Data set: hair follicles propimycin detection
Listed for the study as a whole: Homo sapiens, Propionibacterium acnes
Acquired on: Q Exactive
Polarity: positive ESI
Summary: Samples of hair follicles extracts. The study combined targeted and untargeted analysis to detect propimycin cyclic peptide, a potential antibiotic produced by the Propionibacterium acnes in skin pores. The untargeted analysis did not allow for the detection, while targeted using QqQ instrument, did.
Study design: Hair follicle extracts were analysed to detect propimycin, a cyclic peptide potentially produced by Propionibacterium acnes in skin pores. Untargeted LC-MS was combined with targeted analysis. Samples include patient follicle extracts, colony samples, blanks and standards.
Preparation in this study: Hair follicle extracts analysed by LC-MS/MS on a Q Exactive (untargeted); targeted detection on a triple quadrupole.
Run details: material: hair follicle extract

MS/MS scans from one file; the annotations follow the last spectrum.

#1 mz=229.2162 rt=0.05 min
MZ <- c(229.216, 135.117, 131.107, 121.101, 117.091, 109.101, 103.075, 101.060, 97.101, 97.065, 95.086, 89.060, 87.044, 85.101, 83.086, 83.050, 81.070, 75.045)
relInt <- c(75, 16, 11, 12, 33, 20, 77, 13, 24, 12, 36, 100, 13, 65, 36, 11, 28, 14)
annotation <- c("C14H29O2+ precursor", NA, "C7H15O2+ loss of C7H14", NA, "C6H13O2+", "C8H13+", "C5H11O2+", "C5H9O2+", "C7H13+", "C6H9O+", "C7H11+", NA, "C4H7O2+", "C6H13+", "C6H11+", "C5H7O+", "C6H9+", "C3H7O2+")
#2 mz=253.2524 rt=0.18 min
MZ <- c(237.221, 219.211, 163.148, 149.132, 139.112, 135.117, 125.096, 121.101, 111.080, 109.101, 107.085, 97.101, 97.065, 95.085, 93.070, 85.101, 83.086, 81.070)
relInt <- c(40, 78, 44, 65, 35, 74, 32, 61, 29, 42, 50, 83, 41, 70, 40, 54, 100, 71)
annotation <- c("C16H29O+ loss of CH4", "C16H27+ loss of CH6O", NA, NA, "C9H15O+", NA, "C8H13O+", NA, "C7H11O+", "C8H13+", "C8H11+", "C7H13+", "C6H9O+", "C7H11+", "C7H9+", "C6H13+", "C6H11+", "C6H9+")
#3 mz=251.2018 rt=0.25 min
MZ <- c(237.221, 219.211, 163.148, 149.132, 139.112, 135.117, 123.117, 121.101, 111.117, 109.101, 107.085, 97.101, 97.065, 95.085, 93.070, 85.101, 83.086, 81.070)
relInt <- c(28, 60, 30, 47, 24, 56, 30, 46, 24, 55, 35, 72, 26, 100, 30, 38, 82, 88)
annotation <- c(NA, NA, "C12H19+ loss of C4H8O2", NA, "C9H15O+", NA, NA, NA, "C8H15+", "C8H13+", "C8H11+", "C7H13+", "C6H9O+", "C7H11+", "C7H9+", "C6H13+", "C6H11+", "C6H9+")
#4 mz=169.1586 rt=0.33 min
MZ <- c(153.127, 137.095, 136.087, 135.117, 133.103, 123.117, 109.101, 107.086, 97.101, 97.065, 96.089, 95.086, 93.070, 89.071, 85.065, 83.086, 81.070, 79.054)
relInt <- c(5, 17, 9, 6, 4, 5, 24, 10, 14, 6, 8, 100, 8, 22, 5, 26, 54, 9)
annotation <- c("C10H17O+ loss of CH4", NA, NA, NA, NA, NA, "C8H13+ loss of C3H8O", "C8H11+ loss of C3H10O", "C7H13+ loss of C4H8O", "C6H9O+ loss of C5H12", NA, "C7H11+ loss of C4H10O", NA, NA, "C5H9O+ loss of C6H12", "C6H11+ loss of C5H10O", "C6H9+ loss of C5H12O", "C6H7+ loss of C5H14O")
#5 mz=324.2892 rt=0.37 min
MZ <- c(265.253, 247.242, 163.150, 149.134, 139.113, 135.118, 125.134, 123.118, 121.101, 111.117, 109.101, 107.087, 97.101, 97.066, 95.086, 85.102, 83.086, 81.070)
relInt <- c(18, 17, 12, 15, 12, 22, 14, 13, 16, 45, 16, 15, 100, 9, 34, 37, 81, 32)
annotation <- c("C18H33O+ loss of C2H5NO", "C18H31+ loss of C2H7NO2", NA, NA, NA, NA, NA, NA, NA, "C8H15+", "C8H13+", NA, "C7H13+", "C6H9O+", "C7H11+", "C6H13+", "C6H11+", "C6H9+")
#6 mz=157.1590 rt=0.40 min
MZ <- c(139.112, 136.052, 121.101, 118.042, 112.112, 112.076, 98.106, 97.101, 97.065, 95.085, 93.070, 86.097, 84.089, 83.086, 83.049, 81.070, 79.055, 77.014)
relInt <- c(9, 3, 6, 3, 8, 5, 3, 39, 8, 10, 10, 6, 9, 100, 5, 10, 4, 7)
annotation <- c(NA, NA, NA, NA, NA, NA, NA, "C7H13+ loss of C3H8O", NA, "C7H11+ loss of C3H10O", NA, NA, NA, "C6H11+ loss of C4H10O", NA, "C6H9+ loss of C4H12O", NA, NA)
#7 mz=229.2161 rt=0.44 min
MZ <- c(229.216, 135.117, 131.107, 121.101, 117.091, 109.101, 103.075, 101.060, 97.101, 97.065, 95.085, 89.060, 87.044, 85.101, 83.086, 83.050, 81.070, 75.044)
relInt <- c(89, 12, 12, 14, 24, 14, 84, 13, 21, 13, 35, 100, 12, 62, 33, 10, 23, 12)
annotation <- c("C14H29O2+ precursor", NA, "C7H15O2+ loss of C7H14", NA, "C6H13O2+", "C8H13+", "C5H11O2+", "C5H9O2+", "C7H13+", "C6H9O+", "C7H11+", NA, "C4H7O2+", "C6H13+", "C6H11+", "C5H7O+", "C6H9+", "C3H7O2+")
#8 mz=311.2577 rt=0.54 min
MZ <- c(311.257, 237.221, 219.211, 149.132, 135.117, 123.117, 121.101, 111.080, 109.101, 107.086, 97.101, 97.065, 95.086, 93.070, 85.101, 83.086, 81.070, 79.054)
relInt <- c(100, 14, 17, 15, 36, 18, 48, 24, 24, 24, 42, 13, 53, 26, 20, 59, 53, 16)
annotation <- c("C19H35O3+ precursor", "C16H29O+ loss of C3H6O2", "C16H27+ loss of C3H8O3", NA, NA, NA, NA, "C7H11O+", "C8H13+", "C8H11+", "C7H13+", "C6H9O+", "C7H11+", "C7H9+", "C6H13+", "C6H11+", "C6H9+", "C6H7+")
#9 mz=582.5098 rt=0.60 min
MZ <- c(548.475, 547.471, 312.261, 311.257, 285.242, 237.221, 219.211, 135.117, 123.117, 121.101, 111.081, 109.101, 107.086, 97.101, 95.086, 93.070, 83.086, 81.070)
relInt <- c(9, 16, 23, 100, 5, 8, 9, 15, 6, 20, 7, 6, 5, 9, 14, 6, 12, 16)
annotation <- c(NA, "C35H63O4+ loss of H2O + NH3", NA, "C19H35O3+", "C17H33O3+", "C16H29O+", "C16H27+", NA, NA, NA, "C7H11O+", "C8H13+", "C8H11+", "C7H13+", "C7H11+", "C7H9+", "C6H11+", "C6H9+")
#10 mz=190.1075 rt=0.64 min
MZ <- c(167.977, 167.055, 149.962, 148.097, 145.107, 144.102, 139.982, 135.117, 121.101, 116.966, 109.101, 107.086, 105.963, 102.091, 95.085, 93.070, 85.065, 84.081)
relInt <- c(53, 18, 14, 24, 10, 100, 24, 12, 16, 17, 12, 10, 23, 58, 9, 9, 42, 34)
annotation <- c(NA, NA, NA, "C6H14NO3+ loss of C2H2O", NA, "C7H14NO2+ loss of CH2O2", NA, NA, NA, NA, NA, NA, NA, "C5H12NO+ loss of C3H4O3", "C7H11+ loss of CH5NO4", "C7H9+ loss of CH7NO4", "C5H9O+", "C5H10N+")
#11 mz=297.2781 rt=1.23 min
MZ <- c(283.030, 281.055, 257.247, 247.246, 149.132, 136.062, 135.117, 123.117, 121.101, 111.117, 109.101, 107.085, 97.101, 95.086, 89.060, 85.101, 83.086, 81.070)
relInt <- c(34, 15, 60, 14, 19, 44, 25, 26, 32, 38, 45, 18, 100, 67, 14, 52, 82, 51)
annotation <- c(NA, NA, "C16H33O2+ loss of C3H4", NA, NA, NA, NA, NA, NA, "C8H15+", "C8H13+", "C8H11+", "C7H13+", "C7H11+", NA, "C6H13+", "C6H11+", "C6H9+")
#12 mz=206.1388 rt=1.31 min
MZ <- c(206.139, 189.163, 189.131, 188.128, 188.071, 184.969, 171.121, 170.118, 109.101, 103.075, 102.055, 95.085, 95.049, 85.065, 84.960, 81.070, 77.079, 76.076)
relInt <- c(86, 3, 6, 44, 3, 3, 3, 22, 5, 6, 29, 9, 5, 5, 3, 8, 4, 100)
annotation <- c("C9H20NO4+ precursor", NA, NA, "C9H18NO3+ loss of H2O", NA, NA, NA, "C9H16NO2+ loss of 2 H2O", NA, "C5H11O2+", "C4H8NO2+", NA, "C6H7O+", "C5H9O+", NA, NA, NA, "C3H10NO+")
#13 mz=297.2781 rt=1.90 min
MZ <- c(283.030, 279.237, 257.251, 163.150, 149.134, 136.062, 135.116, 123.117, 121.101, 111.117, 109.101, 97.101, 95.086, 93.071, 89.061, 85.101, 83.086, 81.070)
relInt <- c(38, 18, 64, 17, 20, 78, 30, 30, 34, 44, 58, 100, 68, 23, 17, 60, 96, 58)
annotation <- c(NA, NA, NA, NA, NA, NA, NA, NA, NA, "C8H15+", "C8H13+", "C7H13+", "C7H11+", "C7H9+", NA, "C6H13+", "C6H11+", "C6H9+")
#14 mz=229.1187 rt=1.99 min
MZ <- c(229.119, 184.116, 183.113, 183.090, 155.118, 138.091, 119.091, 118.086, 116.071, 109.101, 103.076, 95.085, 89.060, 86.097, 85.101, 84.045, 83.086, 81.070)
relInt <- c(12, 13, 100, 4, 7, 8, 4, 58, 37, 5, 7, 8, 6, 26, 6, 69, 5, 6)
annotation <- c("C10H17N2O4+ precursor", NA, "C9H15N2O2+ loss of CH2O2", NA, "C8H15N2O+ loss of C2H2O3", "C8H12NO+ loss of C2H5NO3", NA, "C5H12NO2+", "C5H10NO2+", NA, NA, NA, NA, "C5H12N+", NA, "C4H6NO+", NA, NA)
#15 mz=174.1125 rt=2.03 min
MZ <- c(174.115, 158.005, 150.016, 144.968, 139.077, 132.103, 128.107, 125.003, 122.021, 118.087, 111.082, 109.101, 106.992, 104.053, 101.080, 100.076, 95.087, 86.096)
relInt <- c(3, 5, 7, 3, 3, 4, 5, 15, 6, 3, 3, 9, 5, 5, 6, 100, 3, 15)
annotation <- c(NA, NA, NA, NA, NA, NA, "C7H14NO+ loss of CH2O2", NA, NA, NA, NA, NA, NA, NA, NA, "C5H10NO+ loss of C3H6O2", NA, "C5H12N+ loss of C3H4O3")
#16 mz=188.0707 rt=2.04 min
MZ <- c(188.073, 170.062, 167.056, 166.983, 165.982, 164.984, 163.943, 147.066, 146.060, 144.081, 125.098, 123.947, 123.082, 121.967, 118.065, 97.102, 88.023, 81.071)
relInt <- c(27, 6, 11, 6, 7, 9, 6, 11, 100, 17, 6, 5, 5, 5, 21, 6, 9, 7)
annotation <- c(NA, NA, NA, NA, NA, NA, NA, NA, "C9H8NO+ loss of C2H2O", "C10H10N+ loss of CO2", NA, NA, NA, NA, "C8H8N+ loss of C3H2O2", NA, NA, NA)
#17 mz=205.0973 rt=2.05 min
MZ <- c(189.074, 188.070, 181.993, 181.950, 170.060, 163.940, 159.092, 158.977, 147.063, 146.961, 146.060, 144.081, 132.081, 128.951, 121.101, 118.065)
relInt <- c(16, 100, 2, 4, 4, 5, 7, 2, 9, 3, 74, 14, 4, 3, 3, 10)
annotation <- c(NA, "C11H10NO2+ loss of NH3", NA, NA, "C11H8NO+ loss of H2O + NH3", NA, "C10H11N2+ loss of CH2O2", NA, NA, NA, "C9H8NO+ loss of C2H5NO", "C10H10N+ loss of CH3NO2", "C9H10N+ loss of C2H3NO2", NA, NA, "C8H8N+ loss of C3H5NO2")
#18 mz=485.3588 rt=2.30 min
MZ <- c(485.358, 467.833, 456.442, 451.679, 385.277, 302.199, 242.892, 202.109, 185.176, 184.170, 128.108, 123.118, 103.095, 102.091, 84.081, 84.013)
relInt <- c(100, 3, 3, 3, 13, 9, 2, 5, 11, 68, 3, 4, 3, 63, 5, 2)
annotation <- c("C26H49N2O6+ precursor", NA, NA, NA, NA, NA, NA, NA, NA, "C11H22NO+", "C7H14NO+", NA, NA, "C5H12NO+", "C5H10N+", NA)
#19 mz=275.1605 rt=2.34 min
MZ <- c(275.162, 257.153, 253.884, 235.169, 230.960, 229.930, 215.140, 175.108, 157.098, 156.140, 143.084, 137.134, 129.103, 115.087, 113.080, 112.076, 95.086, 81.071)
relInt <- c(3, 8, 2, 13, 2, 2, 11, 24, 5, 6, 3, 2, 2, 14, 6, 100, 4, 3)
annotation <- c("C12H23N2O5+ precursor", NA, NA, NA, NA, NA, "C10H19N2O3+ loss of C2H4O2", "C7H15N2O3+", NA, NA, NA, NA, NA, "C5H11N2O+", NA, "C6H10NO+", NA, NA)
#20 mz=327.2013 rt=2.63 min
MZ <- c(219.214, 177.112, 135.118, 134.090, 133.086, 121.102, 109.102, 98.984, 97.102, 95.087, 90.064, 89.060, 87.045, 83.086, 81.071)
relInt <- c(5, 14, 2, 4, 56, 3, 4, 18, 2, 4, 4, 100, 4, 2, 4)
annotation <- c(NA, "C8H17O4+ (piece *CCOCCOCCOCCO)", NA, NA, "C6H13O3+ (piece *CCOCCOCCO)", NA, NA, NA, NA, NA, NA, "C4H9O2+ (piece *CCOCCO)", "C4H7O2+", NA, "C6H9+")

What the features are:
1 (229.2162): Ion C14H29O2+, likely [M+H]+ of C14H28O2; structure open. Likely class: Fatty Acyls.
Ranked candidates for C14H28O2 [M+H]+: Ethyl dodecanoate, CCCCCCCCCCCC(=O)OCC, p=8%; Myristic acid, CCCCCCCCCCCCCC(=O)O, p=7%; not listed, p=85%
2 (253.2524): The ion is C17H33O+. Another ion of the same compound would help confirm this.
3 (251.2018): The ion is C16H27O2+. (p = 1.00)
4 (169.1586): Ion C11H21O+, likely [M+H]+ of C11H20O; structure open. (p = 0.96).
Ranked candidates for C11H20O [M+H]+: 10-Undecenal, C=CCCCCCCCCC=O, p=9%; 10-undecen-2-one, C=CCCCCCCCC(C)=O, p=5%; cycloundecanone, O=C1CCCCCCCCCC1, p=3%; not listed, p=83%
5 (324.2892): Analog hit: FA 18:1 amide | [M+H]+ | delta +42.0106 | +C2H2O. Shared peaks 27, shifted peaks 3. Formula C20H37NO2, [M+H]+. The scaffold is a hypothesis.
6 (157.1590): Ion C10H21O+, likely [M+H]+ of C10H20O; structure open. (p = 0.99)
7 (229.2161): Ion C14H29O2+, likely [M+H]+ of C14H28O2; structure open. Likely class: Fatty Acyls.
Ranked candidates for C14H28O2 [M+H]+: Ethyl dodecanoate, CCCCCCCCCCCC(=O)OCC, p=8%; Myristic acid, CCCCCCCCCCCCCC(=O)O, p=7%; not listed, p=85%
8 (311.2577): Level 4: C19H35O3+. Possibly an in-source product of 9.
9 (582.5098): [M+NH4]+ of DG 16:1_16:1, C35H64O5 (rule-based lipid annotation). Double-bond positions are not determined.
10 (190.1075): The ion is C8H16NO4+. Likely class: Carboxylic acids and derivatives. (p = 0.98)
11 (297.2781): The ion is C19H37O2+. Likely class: Fatty Acyls.
12 (206.1388): [M+H]+ of C9H19NO4. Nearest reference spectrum Dexpanthenol, N(CCCO)C(=O)C(O)C(C)(C)CO; the fit is partial, so an isomer is as likely. (Fatty Acyls)
13 (297.2781): The ion is C19H37O2+. Likely class: Fatty Acyls. (p = 1.00)
14 (229.1187): C10H16N2O4, [M+H]+: Pyroglutamylvaline or an isomer (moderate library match). N1C(=O)CCC1C(=O)NC(C(=O)O)C(C)C. Class: Carboxylic acids and derivatives.
15 (174.1125): Ion C8H16NO3+, likely [M+H]+ of C8H15NO3; structure open.
16 (188.0707): The ion is C11H10NO2+.
17 (205.0973): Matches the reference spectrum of Tryptophan. Formula C11H12N2O2, ion [M+H]+, structure NC(Cc1c[nH]c2ccccc12)C(=O)O. The spectrum does not separate it from O=C(O)CNCc1c[nH]c2ccccc12. Belongs to Organoheterocyclic compounds > Indoles and derivatives.
18 (485.3588): Ion C26H49N2O6+, likely [M+H]+ of C26H48N2O6; structure open. Likely class: Piperidines. (p = 0.98).
Ranked candidates for C26H48N2O6 [M+H]+: CC1(C)CC(OC(=O)CCC(=O)OC2CC(C)(C)N(CCO)C(C)(C)C2)CC(C)(C)N1CCO, p=49%; CCON1C(C)(C)CC(OC(=O)CCC(=O)OC2CC(C)(C)N(OCC)C(C)(C)C2)CC1(C)C, p=5%; not listed, p=46%
19 (275.1605): Ion C12H23N2O5+, likely [M+H]+ of C12H22N2O5; structure open. Likely class: Carboxylic acids and derivatives.
Ranked candidates for C12H22N2O5 [M+H]+: CC(=O)NCCCC(NC(=O)OC(C)(C)C)C(=O)O, p=14%; CC(=O)NC(CCCNC(=O)OC(C)(C)C)C(=O)O, p=4%; not listed, p=82%
20 (327.2013): heptaethylene glycol, OCCOCCOCCOCCOCCOCCOCCO; C14H30O8, [M+H]+. No standard was run. Likely class: Organooxygen compounds. (p = 0.95).
Ranked candidates for C14H30O8 [M+H]+: heptaethylene glycol, OCCOCCOCCOCCOCCOCCOCCO, p=95%; not listed, p=5%
